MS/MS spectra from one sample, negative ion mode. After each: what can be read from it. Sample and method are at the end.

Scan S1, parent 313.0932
DOMINANT: 71.0139 [C3H3O2-] / 85.0296 [C4H5O2-] / 93.0347 [C6H5O-] / 151.0402 [C8H7O3-] / 313.0935 [precursor]
INTERMEDIATE: 59.0139 [C2H3O2-] / 73.0295 [C3H5O2-] / 75.0087 [C2H3O3-] / 83.0141 [C4H3O2-] / 95.0140 [C5H3O2-] / 101.0247 [C4H5O3-] / 107.0505 [C7H7O-] / 108.0221 / 113.0248 [C5H5O3-] / 121.0294 [C7H5O2-] / 123.0455 [C7H7O2-] / 135.0455 [C8H7O2-] / 149.0247 [C8H5O3-] / 161.0457 [C6H9O5-]
MINOR: 57.0344 [C3H5O-] / 87.0089 [C3H3O3-] / 99.0091 [C4H3O3-]
Annotation: Likely formula C14H18O8 ([M-H]-, ion C14H17O8-). Likely class: Organooxygen compounds. Collision energy 27.5.

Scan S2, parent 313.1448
DOMINANT: 207.1027 [C12H15O3-]
INTERMEDIATE: 137.0246 [C7H5O3-] / 138.0325 / 170.0223 / 208.1064 / 313.1447 [precursor]
MINOR: 123.0089
Annotation: Likely formula C19H22O4 ([M-H]-, ion C19H21O4-). Collision energy 27.5.

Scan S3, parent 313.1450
DOMINANT: 207.1028 [C12H15O3-]
INTERMEDIATE: 137.0246 [C7H5O3-] / 138.0327 / 170.0223 / 208.1062 / 313.1448 [precursor]
MINOR: 123.0091 / 226.0275 / 285.0410
Annotation: Likely formula C19H22O4 ([M-H]-, ion C19H21O4-). Collision energy 27.5.

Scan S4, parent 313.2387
DOMINANT: 59.0139 [C2H3O2-] / 313.2388 [precursor]
INTERMEDIATE: 251.2380 [C17H31O- loss of CH2O3] / 253.2177 [C16H29O2- loss of C2H4O2]
MINOR: 84.0220 / 185.0084
Annotation: Likely formula C18H34O4 ([M-H]-, ion C18H33O4-). Collision energy 27.5.
Structure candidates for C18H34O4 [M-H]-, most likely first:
Penicitide A, CC(O)CCC(C)CC(C)CCCCC1CC(O)CC(=O)O1 0.10
not listed 0.90

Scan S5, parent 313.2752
DOMINANT: 267.2694 [C18H35O- loss of CH2O2] / 313.2751 [precursor]
INTERMEDIATE: 57.0346 [C3H5O-]
MINOR: 69.0346 [C4H5O-] / 74.9908 / 91.0223 / 207.1035 / 251.2381 / 268.2736 / 295.2641 [C19H35O2- loss of H2O]
Annotation: Composition C19H37O3-; not identified further. Collision energy 27.5.

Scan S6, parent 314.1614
DOMINANT: 74.0248 [C2H4NO2-] / 208.1709 [C13H22NO-] / 314.1613 [precursor]
INTERMEDIATE: 85.0296 [C4H5O2-] / 104.0355 [C3H6NO3-] / 165.1286 [C11H17O-] / 209.1740 / 222.1502 [C13H20NO2- loss of C2H4O4] / 240.1607 [C13H22NO3- loss of C2H2O3] / 252.1608 [C14H22NO3- loss of CH2O3] / 266.1402 [C14H20NO4- loss of CH4O2] / 284.1506 [C14H22NO5- loss of CH2O] / 296.1508 [C15H22NO5- loss of H2O]
MINOR: 57.0345 [C3H5O-] / 72.0091 / 86.0331 / 181.1600 / 183.1389 / 227.1300 / 270.1713
Annotation: Likely formula C15H25NO6 ([M-H]-, ion C15H24NO6-). Likely class: Carboxylic acids and derivatives. Collision energy 27.5.

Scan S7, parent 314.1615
DOMINANT: 183.1392 [C11H19O2-] / 227.1292 [C12H19O4- loss of C3H5NO2]
INTERMEDIATE: 74.0248 [C2H4NO2-] / 104.0355 [C3H6NO3-] / 165.1287 [C11H17O-] / 184.1429 / 314.1617 [precursor]
MINOR: 59.0138 / 72.0094 / 145.0290 / 208.1708 [C13H22NO-] / 209.1187 / 228.1327 / 252.1604 / 284.1512 / 285.0417 / 297.0395
Annotation: Likely formula C15H25NO6 ([M-H]-, ion C15H24NO6-). Likely class: Carboxylic acids and derivatives. Collision energy 27.5.

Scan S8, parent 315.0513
DOMINANT: 255.0301 / 271.0250 / 284.0328 [C15H8O6-•] / 285.0401 [C15H9O6- loss of CH2O] / 315.0513 [precursor]
INTERMEDIATE: 216.0428 [C12H8O4-•] / 227.0352 [C13H7O4- loss of C3H4O3] / 243.0299 [C13H7O5- loss of C3H4O2] / 256.0356 / 257.0456 [C14H9O5- loss of C2H2O2] / 272.0325 [C14H8O6-•] / 283.0250 / 286.0474 / 287.0560 [C15H11O6- loss of CO] / 300.0278 [C15H8O7-•]
MINOR: 95.0138 [C5H3O2-] / 148.0168 / 151.0036 / 183.0461 [C12H7O2-] / 199.0400 [C12H7O3-] / 215.0347 [C12H7O4-] / 229.0516 [C13H9O4- loss of C3H2O3]
Annotation: Composition C16H11O7-; not identified further. Collision energy 27.5.

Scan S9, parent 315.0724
DOMINANT: 108.0219 [C6H4O2-•] / 109.0299 [C6H5O2-] / 152.0117 [C7H4O4-•] / 153.0196 [C7H5O4-] / 315.0725 [precursor]
MINOR: 71.0139 / 85.0297
Annotation: Likely formula C13H16O9 ([M-H]-, ion C13H15O9-). Likely class: Organooxygen compounds. Collision energy 27.5.
Structure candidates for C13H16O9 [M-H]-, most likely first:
gentisic acid 5-O-beta-glucoside, O=C(O)c1cc(OC2OC(CO)C(O)C(O)C2O)ccc1O 0.15
Protocatechuic acid 4-O-beta-glucoside, O=C(O)c1ccc(OC2OC(CO)C(O)C(O)C2O)c(O)c1 0.04
2,3-dihydroxybenzoic acid 3-O-glucoside, O=C(O)c1cccc(OC2OC(CO)C(O)C(O)C2O)c1O 0.03
2,5-dihydroxybenzoic acid 2-O-glucoside, O=C(O)c1cc(O)ccc1OC1OC(CO)C(O)C(O)C1O 0.03
not listed 0.75

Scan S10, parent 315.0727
DOMINANT: 108.0219 [C6H4O2-•] / 109.0296 [C6H5O2-] / 152.0117 [C7H4O4-•] / 153.0195 [C7H5O4-] / 315.0723 [precursor]
INTERMEDIATE: 123.0453 [C7H7O2-] / 153.0555 [C8H9O3-]
MINOR: 71.0138 / 110.0328 / 154.0229
Annotation: Likely formula C13H16O9 ([M-H]-, ion C13H15O9-). Likely class: Organooxygen compounds. Collision energy 27.5.
Structure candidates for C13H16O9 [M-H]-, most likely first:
gentisic acid 5-O-beta-glucoside, O=C(O)c1cc(OC2OC(CO)C(O)C(O)C2O)ccc1O 0.15
Protocatechuic acid 4-O-beta-glucoside, O=C(O)c1ccc(OC2OC(CO)C(O)C(O)C2O)c(O)c1 0.04
2,3-dihydroxybenzoic acid 3-O-glucoside, O=C(O)c1cccc(OC2OC(CO)C(O)C(O)C2O)c1O 0.03
2,5-dihydroxybenzoic acid 2-O-glucoside, O=C(O)c1cc(O)ccc1OC1OC(CO)C(O)C(O)C1O 0.03
not listed 0.75

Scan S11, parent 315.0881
DOMINANT: 149.0246 [C8H5O3-] / 285.0407 [C15H9O6- loss of C2H6] / 300.0637 [C16H12O6-•] / 315.0874 [precursor]
INTERMEDIATE: 91.0191 / 121.0295 [C7H5O2-] / 135.0090 / 148.0168 / 153.0196 [C7H5O4-] / 161.0246 [C9H5O3-] / 163.0039 / 213.0556 [C13H9O3-] / 217.0504 [C12H9O4- loss of C5H6O2] / 229.0507 [C13H9O4- loss of C4H6O2] / 241.0505 [C14H9O4- loss of C3H6O2] / 257.0458 [C14H9O5- loss of C3H6O] / 286.0442 / 287.0199 / 300.0289 / 301.0673
MINOR: 243.0304 [C13H7O5- loss of C4H8O] / 271.0251
Annotation: Likely formula C17H16O6 ([M-H]-, ion C17H15O6-). Likely class: Isoflavonoids. Collision energy 27.5.

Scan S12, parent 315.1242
DOMINANT: 137.0611 [C8H9O2-] / 159.0453 [C10H7O2-] / 175.0767 [C11H11O2-] / 257.0822 [C15H13O4- loss of C3H6O] / 315.1239 [precursor]
INTERMEDIATE: 117.0346 [C8H5O-] / 119.0504 [C8H7O-] / 132.0586 [C9H8O-•] / 134.0376 [C8H6O2-•] / 145.0302 [C9H5O2-] / 160.0531 [C10H8O2-•] / 172.0533 [C11H8O2-•] / 177.0556 [C10H9O3-] / 185.0611 [C12H9O2-] / 211.0763 [C14H11O2-] / 213.0562 [C13H9O3-] / 214.0635 [C13H10O3-•] / 242.0589 [C14H10O4-•] / 254.0942 / 269.1188 [C17H17O3- loss of CH2O2] / 297.1133 [C18H17O4- loss of H2O] / 300.0283
Annotation: Composition C18H19O5-; not identified further. Collision energy 27.5.

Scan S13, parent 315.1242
DOMINANT: 159.0453 [C10H7O2-] / 175.0765 [C11H11O2-]
INTERMEDIATE: 59.0138 [C2H3O2-] / 108.0219 / 119.0504 [C8H7O-] / 132.0580 / 134.0375 [C8H6O2-•] / 143.0506 [C10H7O-] / 145.0296 [C9H5O2-] / 160.0526 [C10H8O2-•] / 164.0114 / 176.0799 / 177.0558 [C10H9O3-] / 196.0011 / 214.0625 / 257.0822 [C15H13O4- loss of C3H6O] / 315.1239 [precursor]
MINOR: 117.0346 [C8H5O-] / 136.0168 / 139.0401 [C7H7O3-] / 185.0607 [C12H9O2-] / 300.0635
Annotation: Composition C18H19O5-; not identified further. Collision energy 27.5.

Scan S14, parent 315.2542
DOMINANT: 59.0139 [C2H3O2-] / 315.2542 [precursor]
INTERMEDIATE: 197.1915 [C13H25O-] / 255.2331 [C16H31O2- loss of C2H4O2]
MINOR: 225.2231 / 256.2360 / 297.2433
Annotation: Composition C18H35O4-; not identified further. Likely class: Fatty Acyls. Collision energy 27.5.

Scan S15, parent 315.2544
DOMINANT: 315.2542 [precursor]
INTERMEDIATE: 59.0139 / 141.1287 [C9H17O-] / 297.2435 [C18H33O3- loss of H2O] / 313.2387
MINOR: 83.9591 / 95.0139 / 97.0660 / 125.0972 / 127.1131 [C8H15O-] / 143.1077 / 151.0043 / 155.1079 [C9H15O2-] / 171.1035 [C9H15O3-] / 171.1394 [C10H19O2-] / 181.7818 / 201.1133 [C10H17O4-] / 239.2028 / 255.2333 / 279.2333 [C18H31O2- loss of 2 H2O] / 295.2300 / 300.0288
Annotation: Tentative: 9,10-Dihydroxystearic acid (C18H36O4, [M-H]-), CCCCCCCCC(O)C(O)CCCCCCCC(=O)O, or a close isomer. In shorthand, FA 18:0;O2. The spectrum does not place double bonds or branches. (Lipids and lipid-like molecules > Fatty Acyls). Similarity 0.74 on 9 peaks. Collision energy 27.5.

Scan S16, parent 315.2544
DOMINANT: 59.0139 [C2H3O2-] / 315.2542 [precursor]
INTERMEDIATE: 255.2331 [C16H31O2- loss of C2H4O2]
MINOR: 183.1755
Annotation: Composition C18H35O4-; not identified further. Likely class: Fatty Acyls. Collision energy 27.5.

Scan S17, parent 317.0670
DOMINANT: 125.0246 [C6H5O3-]
INTERMEDIATE: 57.0345 [C3H5O-] / 83.0139 [C4H3O2-] / 176.0117 / 177.0193 [C9H5O4-] / 191.0352 [C10H7O4-] / 317.0668 [precursor]
MINOR: 81.0346 / 124.0171 / 126.0277 / 148.0167 / 192.0419
Annotation: Composition C16H13O7-; not identified further. Collision energy 27.5.

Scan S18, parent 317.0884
DOMINANT: 140.0118 [C6H4O4-•] / 155.0352 [C7H7O4-]
INTERMEDIATE: 139.0038 / 317.0885 [precursor]
MINOR: 111.0090 / 141.0148 / 156.0388
Annotation: Likely formula C13H18O9 ([M-H]-, ion C13H17O9-). Likely class: Organooxygen compounds. Collision energy 27.5.

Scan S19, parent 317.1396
DOMINANT: 245.1548 [C16H21O2- loss of C2O3]
INTERMEDIATE: 108.0218 / 121.0297 [C7H5O2-] / 122.0375 [C7H6O2-•] / 149.0247 [C8H5O3-] / 161.0251 [C9H5O3-] / 246.1587 / 273.1500 [C17H21O3- loss of CO2] / 317.1397 [precursor]
MINOR: 109.0294 / 123.0450 / 135.0455 / 150.0315 / 175.0764 / 177.1283 / 274.1508
Annotation: Likely formula C18H22O5 ([M-H]-, ion C18H21O5-). Likely class: Prenol lipids. Collision energy 27.5.
Structure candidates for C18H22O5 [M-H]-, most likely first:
CC(C)=CCCC(C)=CCc1c(O)ccc(C(=O)C(=O)O)c1O (in silico) 0.09
CC(C)=CCCC(C)=CCc1c(O)cc(C(=O)O)c(C=O)c1O (in silico) 0.04
not listed 0.87

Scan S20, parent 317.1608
DOMINANT: 199.1343 [C11H19O3-] / 225.1137 [C12H17O4- loss of C3H8O3] / 243.1239 [C12H19O5- loss of C3H6O2] / 317.1610 [precursor]
INTERMEDIATE: 59.0139 [C2H3O2-] / 71.0140 [C3H3O2-] / 99.0089 [C4H3O3-] / 101.0244 [C4H5O3-] / 181.1237 [C11H17O2-] / 197.1185 [C11H17O3-] / 200.1374 / 207.1028 [C12H15O3-]
MINOR: 85.0295 / 91.0404 / 125.0975 [C8H13O-] / 151.0040 / 153.1289 / 155.1082 / 163.1134 [C11H15O-] / 244.1270
Annotation: Composition C15H25O7-; not identified further. Collision energy 27.5.

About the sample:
Study organism: Rhynchosia volubilis
Mass spectrometer: Q Exactive
Title: Reference metabolome of Rhynchosia volubilis, several tissues, redundant spectra removed
